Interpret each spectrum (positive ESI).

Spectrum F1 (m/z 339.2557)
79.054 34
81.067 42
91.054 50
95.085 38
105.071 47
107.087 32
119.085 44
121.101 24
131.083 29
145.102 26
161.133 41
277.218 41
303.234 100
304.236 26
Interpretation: Composition C20H35O4+; not identified further. Confidence 1.00. Eluted at 3.3 min.
Fragment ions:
303.234 C20H31O2+
277.218 C18H29O2+
161.133 C12H17+
145.102 C11H13+
121.101 C9H13+
119.085 C9H11+
105.071 C8H9+
95.085 C7H11+
91.054 C7H7+
79.054 C6H7+

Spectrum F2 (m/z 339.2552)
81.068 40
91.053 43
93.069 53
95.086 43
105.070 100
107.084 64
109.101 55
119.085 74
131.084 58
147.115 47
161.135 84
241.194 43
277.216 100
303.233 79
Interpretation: Composition C20H35O4+; not identified further. Confidence 0.99. Eluted at 3.3 min.
Possible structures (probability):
11-Deoxy-PGE1, CCCCCC(O)C=CC1CCC(=O)C1CCCCCCC(=O)O as [M+H]+, p=0.21
CCCCCC=CCC1C(O)CC(O)C1CC=CCCCC(=O)O as [M+H]+, p=0.14
PGF1alpha (LMFA03010137), CCCCCC(O)C=CC1C(O)CC(O)C1CCCCCCC(=O)O as [M+H-H2O]+, p=0.09
CCCCCC(O)C=CC1C(O)CC(=O)C1CCCCCCC=O as [M+H]+, p=0.06
something else, p=0.50
Fragment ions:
303.233 C20H31O2+
277.216 C18H29O2+
241.194 C18H25+
119.085 C9H11+
109.101 C8H13+
107.084 C8H11+
105.070 C8H9+
95.086 C7H11+
93.069 C7H9+
91.053 C7H7+

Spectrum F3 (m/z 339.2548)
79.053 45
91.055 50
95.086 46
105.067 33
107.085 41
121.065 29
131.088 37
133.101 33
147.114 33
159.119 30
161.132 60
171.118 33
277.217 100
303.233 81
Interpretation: Composition C20H35O4+; not identified further. Confidence 1.00. Eluted at 3.4 min.
Fragment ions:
303.233 C20H31O2+
277.217 C18H29O2+
171.118 C13H15+
161.132 C12H17+
133.101 C10H13+
121.065 C8H9O+
107.085 C8H11+
95.086 C7H11+
91.055 C7H7+
79.053 C6H7+

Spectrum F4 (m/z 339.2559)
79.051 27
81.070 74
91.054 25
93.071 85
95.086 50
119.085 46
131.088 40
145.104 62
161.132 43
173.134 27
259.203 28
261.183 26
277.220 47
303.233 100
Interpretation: Composition C20H35O4+; not identified further. Confidence 0.99. Eluted at 3.4 min.
Fragment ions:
303.233 C20H31O2+
173.134 C13H17+
161.132 C12H17+
119.085 C9H11+
95.086 C7H11+
93.071 C7H9+
91.054 C7H7+
81.070 C6H9+

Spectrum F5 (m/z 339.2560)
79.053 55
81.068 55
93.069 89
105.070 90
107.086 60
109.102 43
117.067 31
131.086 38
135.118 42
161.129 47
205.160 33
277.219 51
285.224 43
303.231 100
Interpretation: Composition C20H35O4+; not identified further. Confidence 1.00. Eluted at 3.4 min.
Possible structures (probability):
PGF1alpha (LMFA03010137), CCCCCC(O)C=CC1C(O)CC(O)C1CCCCCCC(=O)O as [M+H-H2O]+, p=0.16
11-Deoxy-PGE1, CCCCCC(O)C=CC1CCC(=O)C1CCCCCCC(=O)O as [M+H]+, p=0.12
CCCCCC(O)C=CC1C(O)CC(=O)C1CCCCCCC=O as [M+H]+, p=0.07
6-[2-(3-hydroxynon-1-enyl)-5-oxocyclopentyl]hexanoic acid, CCCCCCC(O)C=CC1CCC(=O)C1CCCCCC(=O)O as [M+H]+, p=0.05
something else, p=0.60
Fragment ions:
303.231 C20H31O2+
285.224 C20H29O+
277.219 C18H29O2+
205.160 C14H21O+
135.118 C10H15+
131.086 C10H11+
109.102 C8H13+
107.086 C8H11+
105.070 C8H9+
93.069 C7H9+
79.053 C6H7+

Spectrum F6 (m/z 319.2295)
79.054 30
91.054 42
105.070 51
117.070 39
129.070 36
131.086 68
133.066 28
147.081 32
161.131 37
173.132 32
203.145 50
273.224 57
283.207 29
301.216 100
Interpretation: Composition C20H31O3+; not identified further. Confidence 1.00. Eluted at 3.8 min.
Fragment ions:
301.216 C20H29O2+
283.207 C20H27O+
273.224 C19H29O+
173.132 C13H17+
147.081 C10H11O+
133.066 C9H9O+
131.086 C10H11+
129.070 C10H9+
117.070 C9H9+
105.070 C8H9+
91.054 C7H7+
79.054 C6H7+

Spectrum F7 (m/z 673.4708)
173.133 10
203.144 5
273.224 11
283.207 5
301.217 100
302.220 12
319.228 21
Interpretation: Composition C40H65O8+; not identified further. Confidence 1.00. Eluted at 3.9 min.
Possible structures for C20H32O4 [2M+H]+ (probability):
Prostaglandin A1, CCCCCC(O)C=CC1C=CC(=O)C1CCCCCCC(=O)O, p=0.30
CCCCCC(O)C=CC1=C(CCCCCCC(=O)O)CCC1=O, p=0.04
something else, p=0.66
Fragment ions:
319.228 C20H31O3+
301.217 C20H29O2+
283.207 C20H27O+
273.224 C19H29O+
203.144 C14H19O+
173.133 C13H17+

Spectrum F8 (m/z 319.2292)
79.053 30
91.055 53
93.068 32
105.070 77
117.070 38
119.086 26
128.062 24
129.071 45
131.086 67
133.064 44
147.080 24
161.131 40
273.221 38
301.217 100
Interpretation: Composition C20H31O3+; not identified further. Confidence 1.00. Eluted at 3.9 min.
Fragment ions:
301.217 C20H29O2+
273.221 C19H29O+
147.080 C10H11O+
133.064 C9H9O+
131.086 C10H11+
129.071 C10H9+
119.086 C9H11+
117.070 C9H9+
105.070 C8H9+
91.055 C7H7+
79.053 C6H7+

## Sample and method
Mass spectrometer: Maxis II HD
Preparation in this study: Commercial lipid standards diluted in solvent, 5 uL injected, positive ion mode on a Maxis II HD qTOF.
Method: positive mode, Maxis II HD qTOF
Run type: standard
Project: Lipid standards and lipid mixtures
Keywords: qTOF, Lipids
Repository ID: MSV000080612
